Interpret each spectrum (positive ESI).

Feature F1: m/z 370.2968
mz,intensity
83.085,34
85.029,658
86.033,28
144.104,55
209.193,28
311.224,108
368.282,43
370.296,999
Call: Lipid: CAR 14:1 (C21H39NO4, [M+H]+). Retention 4.4 min.
Fragment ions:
- 83.085 = C6H11+
- 85.029 = C4H5O2+
- 144.104 = C7H14NO2+
- 311.224 = C18H31O4+ (C3H9N lost)
- 370.296 = C21H40NO4+ (precursor)

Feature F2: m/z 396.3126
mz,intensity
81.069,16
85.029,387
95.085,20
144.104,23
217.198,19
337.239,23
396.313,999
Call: CAR 16:2, C23H41NO4, [M+H]+; acylcarnitine by its class-specific fragments. Retention 4.7 min.
Fragment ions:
- 85.029 = C4H5O2+
- 95.085 = C7H11+
- 144.104 = C7H14NO2+
- 217.198 = C16H25+ (C7H17NO4 lost)
- 337.239 = C20H33O4+ (C3H9N lost)
- 396.313 = C23H42NO4+ (precursor)

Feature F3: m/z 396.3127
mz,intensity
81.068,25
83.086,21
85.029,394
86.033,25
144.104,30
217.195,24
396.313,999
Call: Level 3: CAR 16:2 | C23H41NO4 | [M+H]+. Retention 4.7 min.
Fragment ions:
- 83.086 = C6H11+
- 85.029 = C4H5O2+
- 144.104 = C7H14NO2+
- 217.195 = C16H25+ (C7H17NO4 lost)
- 396.313 = C23H42NO4+ (precursor)

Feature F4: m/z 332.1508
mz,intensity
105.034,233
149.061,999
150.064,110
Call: Best structure, with high confidence: Diethylene glycol dibenzoate, O=C(OCCOCCOC(=O)c1ccccc1)c1ccccc1 (C18H18O5, [M+NH4]+). Estimated probability 0.97. Retention 4.7 min.
Ranked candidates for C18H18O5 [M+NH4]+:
- Diethylene glycol dibenzoate, O=C(OCCOCCOC(=O)c1ccccc1)c1ccccc1 (97%)
- other (3%)
Fragment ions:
- 105.034 = C7H5O+ benzoyl
- 149.061 = C9H9O2+ (piece *CCOC(=O)c1ccccc1)

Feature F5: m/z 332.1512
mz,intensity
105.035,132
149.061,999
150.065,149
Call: Best structure, with high confidence: Diethylene glycol dibenzoate, O=C(OCCOCCOC(=O)c1ccccc1)c1ccccc1 (C18H18O5, [M+NH4]+). Likely class: Benzene and substituted derivatives. Estimated probability 0.97. Retention 4.8 min.
Ranked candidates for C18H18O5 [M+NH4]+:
- Diethylene glycol dibenzoate, O=C(OCCOCCOC(=O)c1ccccc1)c1ccccc1 (97%)
- other (3%)
Fragment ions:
- 105.035 = C7H5O+ benzoyl
- 149.061 = C9H9O2+ (piece *CCOC(=O)c1ccccc1)

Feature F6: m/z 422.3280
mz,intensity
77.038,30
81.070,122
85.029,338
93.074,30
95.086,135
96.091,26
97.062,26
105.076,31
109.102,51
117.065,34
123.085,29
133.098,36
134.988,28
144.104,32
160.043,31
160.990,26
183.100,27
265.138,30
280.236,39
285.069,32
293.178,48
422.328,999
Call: The ion is C25H44NO4+. Estimated probability 0.97. Retention 4.9 min.
Fragment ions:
- 77.038 = C6H5+
- 81.070 = C6H9+
- 85.029 = C4H5O2+
- 95.086 = C7H11+
- 109.102 = C8H13+
- 293.178 = C17H25O4+ (C8H19N lost)
- 422.328 = C25H44NO4+ (precursor)

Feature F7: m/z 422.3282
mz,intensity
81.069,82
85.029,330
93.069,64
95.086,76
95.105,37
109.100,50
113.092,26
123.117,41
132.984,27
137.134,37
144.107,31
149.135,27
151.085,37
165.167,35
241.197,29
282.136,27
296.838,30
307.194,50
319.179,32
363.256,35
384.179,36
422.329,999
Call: The ion is C25H44NO4+. Estimated probability 0.97. Retention 4.9 min.
Fragment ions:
- 85.029 = C4H5O2+
- 95.086 = C7H11+
- 123.117 = C9H15+
- 137.134 = C10H17+
- 307.194 = C18H27O4+ (C7H17N lost)
- 363.256 = C22H35O4+ (C3H9N lost)
- 422.329 = C25H44NO4+ (precursor)

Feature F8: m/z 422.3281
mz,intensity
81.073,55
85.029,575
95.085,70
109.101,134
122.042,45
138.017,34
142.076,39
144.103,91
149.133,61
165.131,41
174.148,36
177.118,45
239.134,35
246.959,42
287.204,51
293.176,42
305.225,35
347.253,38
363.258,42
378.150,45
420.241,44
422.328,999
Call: CAR 18:3, C25H43NO4, [M+H]+; acylcarnitine by its class-specific fragments. Retention 4.9 min.
Fragment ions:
- 85.029 = C4H5O2+
- 95.085 = C7H11+
- 109.101 = C8H13+
- 144.103 = C7H14NO2+
- 149.133 = C11H17+
- 293.176 = C17H25O4+ (C8H19N lost)
- 363.258 = C22H35O4+ (C3H9N lost)
- 422.328 = C25H44NO4+ (precursor)

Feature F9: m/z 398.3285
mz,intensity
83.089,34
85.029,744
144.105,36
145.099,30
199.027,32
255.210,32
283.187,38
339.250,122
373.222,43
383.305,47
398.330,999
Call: The ion is C23H44NO4+. Likely class: Fatty Acyls. Estimated probability 0.99. Retention 5.0 min.
Fragment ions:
- 85.029 = C4H5O2+
- 398.330 = C23H44NO4+ (precursor)

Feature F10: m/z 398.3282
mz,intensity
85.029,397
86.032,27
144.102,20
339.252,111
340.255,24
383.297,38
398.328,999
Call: acylcarnitine; CAR 16:1; C23H43NO4; [M+H]+. Retention 5.0 min.
Fragment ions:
- 85.029 = C4H5O2+
- 144.102 = C7H14NO2+
- 398.328 = C23H44NO4+ (precursor)

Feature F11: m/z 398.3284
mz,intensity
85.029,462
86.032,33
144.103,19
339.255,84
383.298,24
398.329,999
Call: Lipid: CAR 16:1 (C23H43NO4, [M+H]+). Retention 5.0 min.
Fragment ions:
- 85.029 = C4H5O2+
- 144.103 = C7H14NO2+
- 339.255 = C20H35O4+ (C3H9N lost)
- 398.329 = C23H44NO4+ (precursor)

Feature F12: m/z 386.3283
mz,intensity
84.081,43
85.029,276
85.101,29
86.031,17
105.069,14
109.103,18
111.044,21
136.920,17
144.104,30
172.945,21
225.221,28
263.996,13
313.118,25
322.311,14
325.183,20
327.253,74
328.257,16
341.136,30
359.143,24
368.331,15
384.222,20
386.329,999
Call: acylcarnitine; CAR 15:0; C22H43NO4; [M+H]+. Retention 5.0 min.
Fragment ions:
- 84.081 = C5H10N+
- 85.029 = C4H5O2+
- 85.101 = C6H13+
- 109.103 = C8H13+
- 111.044 = C6H7O2+
- 144.104 = C7H14NO2+
- 322.311 = C21H40NO+ (CH2O2 + H2O lost)
- 327.253 = C19H35O4+ (C3H9N lost)
- 386.329 = C22H44NO4+ (precursor)

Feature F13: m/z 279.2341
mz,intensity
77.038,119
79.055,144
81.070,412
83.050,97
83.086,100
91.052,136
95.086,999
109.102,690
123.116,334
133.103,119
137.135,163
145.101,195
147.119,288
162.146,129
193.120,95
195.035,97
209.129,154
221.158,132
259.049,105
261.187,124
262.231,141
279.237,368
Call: The ion is C18H31O2+. Estimated probability 1.00. Retention 5.1 min.
Fragment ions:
- 77.038 = C6H5+
- 79.055 = C6H7+
- 81.070 = C6H9+ (C12H22O2 lost)
- 83.050 = C5H7O+ (C13H24O lost)
- 83.086 = C6H11+ (C12H20O2 lost)
- 95.086 = C7H11+ (C11H20O2 lost)
- 109.102 = C8H13+ (C10H18O2 lost)
- 133.103 = C10H13+ (C8H18O2 lost)
- 147.119 = C11H15+ (C7H16O2 lost)
- 262.231 = C18H30O+•
- 279.237 = C18H31O2+ (precursor)

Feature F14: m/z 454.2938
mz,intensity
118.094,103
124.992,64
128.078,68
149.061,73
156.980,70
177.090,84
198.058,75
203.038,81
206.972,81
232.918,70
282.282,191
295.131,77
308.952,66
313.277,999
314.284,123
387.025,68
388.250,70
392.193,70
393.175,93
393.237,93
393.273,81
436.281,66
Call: [M+H]+ of LPE 16:0, C21H44NO7P (rule-based lipid annotation). The spectrum gives chain length, not branching or attachment site. Retention 5.1 min.
Fragment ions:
- 149.061 = C9H9O2+
- 282.282 = C18H36NO+ (C3H9O6P lost)
- 295.131 = C12H24O6P+ (C9H21NO lost)
- 313.277 = C19H37O3+ (C2H8NO4P lost)
- 388.250 = C16H39NO7P+ (C5H6 lost)

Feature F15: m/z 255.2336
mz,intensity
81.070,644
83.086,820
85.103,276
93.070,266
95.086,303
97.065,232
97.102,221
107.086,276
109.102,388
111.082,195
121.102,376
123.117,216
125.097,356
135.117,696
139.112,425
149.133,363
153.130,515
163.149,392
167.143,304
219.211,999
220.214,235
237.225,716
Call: The ion is C16H31O2+. Estimated probability 1.00. Retention 5.2 min.
Fragment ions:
- 81.070 = C6H9+ (C10H22O2 lost)
- 83.086 = C6H11+ (C10H20O2 lost)
- 85.103 = C6H13+ (C10H18O2 lost)
- 93.070 = C7H9+ (C9H22O2 lost)
- 95.086 = C7H11+ (C9H20O2 lost)
- 97.065 = C6H9O+ (C10H22O lost)
- 97.102 = C7H13+ (C9H18O2 lost)
- 107.086 = C8H11+ (C8H20O2 lost)
- 109.102 = C8H13+ (C8H18O2 lost)
- 121.102 = C9H13+ (C7H18O2 lost)
- 123.117 = C9H15+ (C7H16O2 lost)
- 125.097 = C8H13O+ (C8H18O lost)
- 135.117 = C10H15+ (C6H16O2 lost)
- 139.112 = C9H15O+ (C7H16O lost)
- 167.143 = C11H19O+ (C5H12O lost)
- 219.211 = C16H27+ (2 H2O lost)

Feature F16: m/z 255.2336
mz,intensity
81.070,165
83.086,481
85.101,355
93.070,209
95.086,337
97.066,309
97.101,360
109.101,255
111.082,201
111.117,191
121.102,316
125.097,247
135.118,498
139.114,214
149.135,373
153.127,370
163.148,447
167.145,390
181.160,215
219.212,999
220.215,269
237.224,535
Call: The ion is C16H31O2+. Estimated probability 1.00. Retention 5.2 min.
Fragment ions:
- 81.070 = C6H9+ (C10H22O2 lost)
- 83.086 = C6H11+ (C10H20O2 lost)
- 85.101 = C6H13+ (C10H18O2 lost)
- 93.070 = C7H9+ (C9H22O2 lost)
- 95.086 = C7H11+ (C9H20O2 lost)
- 97.066 = C6H9O+ (C10H22O lost)
- 97.101 = C7H13+ (C9H18O2 lost)
- 111.082 = C7H11O+ (C9H20O lost)
- 111.117 = C8H15+ (C8H16O2 lost)
- 121.102 = C9H13+ (C7H18O2 lost)
- 125.097 = C8H13O+ (C8H18O lost)
- 135.118 = C10H15+ (C6H16O2 lost)
- 167.145 = C11H19O+ (C5H12O lost)
- 181.160 = C12H21O+ (C4H10O lost)
- 219.212 = C16H27+ (2 H2O lost)
- 237.224 = C16H29O+ (H2O lost)

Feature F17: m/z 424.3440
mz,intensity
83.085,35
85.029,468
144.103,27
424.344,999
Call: The ion is C25H46NO4+. Estimated probability 1.00. Retention 5.2 min.
Fragment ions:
- 83.085 = C6H11+
- 85.029 = C4H5O2+
- 144.103 = C7H14NO2+
- 424.344 = C25H46NO4+ (precursor)

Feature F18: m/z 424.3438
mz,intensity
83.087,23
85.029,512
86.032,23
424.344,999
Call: The ion is C25H46NO4+. Estimated probability 1.00. Retention 5.2 min.
Fragment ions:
- 83.087 = C6H11+
- 85.029 = C4H5O2+
- 424.344 = C25H46NO4+ (precursor)

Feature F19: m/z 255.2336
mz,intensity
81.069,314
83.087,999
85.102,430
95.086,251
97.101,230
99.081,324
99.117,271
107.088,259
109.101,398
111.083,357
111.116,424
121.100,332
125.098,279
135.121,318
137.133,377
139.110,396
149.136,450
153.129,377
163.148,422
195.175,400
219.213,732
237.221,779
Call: The ion is C16H31O2+. Estimated probability 1.00. Retention 5.2 min.
Fragment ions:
- 83.087 = C6H11+ (C10H20O2 lost)
- 85.102 = C6H13+ (C10H18O2 lost)
- 95.086 = C7H11+ (C9H20O2 lost)
- 97.101 = C7H13+ (C9H18O2 lost)
- 99.081 = C6H11O+ (C10H20O lost)
- 99.117 = C7H15+ (C9H16O2 lost)
- 111.116 = C8H15+ (C8H16O2 lost)
- 125.098 = C8H13O+ (C8H18O lost)
- 137.133 = C10H17+ (C6H14O2 lost)
- 153.129 = C10H17O+ (C6H14O lost)
- 195.175 = C13H23O+ (C3H8O lost)
- 219.213 = C16H27+ (2 H2O lost)
- 237.221 = C16H29O+ (H2O lost)

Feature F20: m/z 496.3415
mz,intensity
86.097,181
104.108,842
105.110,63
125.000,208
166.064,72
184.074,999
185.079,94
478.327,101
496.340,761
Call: lysophosphatidylcholine; LPC 16:0; C24H50NO7P; [M+H]+. Retention 5.2 min.
Fragment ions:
- 86.097 = C5H12N+
- 104.108 = C5H14NO+
- 125.000 = C2H6O4P+
- 166.064 = C5H13NO3P+
- 184.074 = C5H15NO4P+
- 496.340 = C24H51NO7P+ (precursor)

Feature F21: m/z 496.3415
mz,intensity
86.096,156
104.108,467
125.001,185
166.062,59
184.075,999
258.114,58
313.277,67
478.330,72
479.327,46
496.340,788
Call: Level 3: LPC 16:0 | C24H50NO7P | [M+H]+. Retention 5.2 min.
Fragment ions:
- 86.096 = C5H12N+
- 104.108 = C5H14NO+
- 125.001 = C2H6O4P+
- 184.075 = C5H15NO4P+
- 313.277 = C19H37O3+ (C5H14NO4P lost)
- 478.330 = C24H49NO6P+ (H2O lost)
- 496.340 = C24H51NO7P+ (precursor)

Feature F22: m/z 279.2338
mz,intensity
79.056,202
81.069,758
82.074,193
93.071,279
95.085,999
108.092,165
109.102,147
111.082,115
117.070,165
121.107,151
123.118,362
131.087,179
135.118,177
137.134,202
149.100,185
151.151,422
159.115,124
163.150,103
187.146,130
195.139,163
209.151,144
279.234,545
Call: The ion is C18H31O2+. Estimated probability 1.00. Retention 5.3 min.
Fragment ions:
- 79.056 = C6H7+
- 81.069 = C6H9+ (C12H22O2 lost)
- 93.071 = C7H9+ (C11H22O2 lost)
- 95.085 = C7H11+ (C11H20O2 lost)
- 109.102 = C8H13+ (C10H18O2 lost)
- 111.082 = C7H11O+ (C11H20O lost)
- 117.070 = C9H9+ (C9H22O2 lost)
- 123.118 = C9H15+ (C9H16O2 lost)
- 131.087 = C10H11+ (C8H20O2 lost)
- 135.118 = C10H15+ (C8H16O2 lost)
- 137.134 = C10H17+ (C8H14O2 lost)
- 163.150 = C12H19+ (C6H12O2 lost)
- 195.139 = C12H19O2+ (C6H12 lost)
- 279.234 = C18H31O2+ (precursor)

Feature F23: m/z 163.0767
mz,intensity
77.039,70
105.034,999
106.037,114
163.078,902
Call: The ion is C10H11O2+. May be an in-source fragment. Estimated probability 1.00. Retention 5.3 min.
Fragment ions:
- 77.039 = C6H5+ (C4H6O2 lost)
- 105.034 = C7H5O+ (C3H6O lost)
- 163.078 = C10H11O2+ (precursor)

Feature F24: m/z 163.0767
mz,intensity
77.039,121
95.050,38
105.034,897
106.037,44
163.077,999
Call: The ion is C10H11O2+. May be an in-source fragment. Estimated probability 1.00. Retention 5.3 min.
Fragment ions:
- 77.039 = C6H5+ (C4H6O2 lost)
- 95.050 = C6H7O+ (C4H4O lost)
- 105.034 = C7H5O+ (C3H6O lost)
- 163.077 = C10H11O2+ (precursor)

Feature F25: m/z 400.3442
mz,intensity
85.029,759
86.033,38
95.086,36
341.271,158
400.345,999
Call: [M+H]+ of CAR 16:0, C23H45NO4 (rule-based lipid annotation). Retention 5.4 min.
Fragment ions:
- 85.029 = C4H5O2+
- 95.086 = C7H11+
- 341.271 = C20H37O4+ (C3H9N lost)
- 400.345 = C23H46NO4+ (precursor)

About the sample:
Organism: Homo sapiens
MS platform: maXis
Study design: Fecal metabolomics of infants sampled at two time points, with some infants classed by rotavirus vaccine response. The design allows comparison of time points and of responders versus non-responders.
Material: stool
Extract: ethanol extraction
Clinical group: rotavirus vaccine responder
Recent antibiotic use: <1 week
Data set: CMI - UVA Fecal Metabolomics 10.11.2018
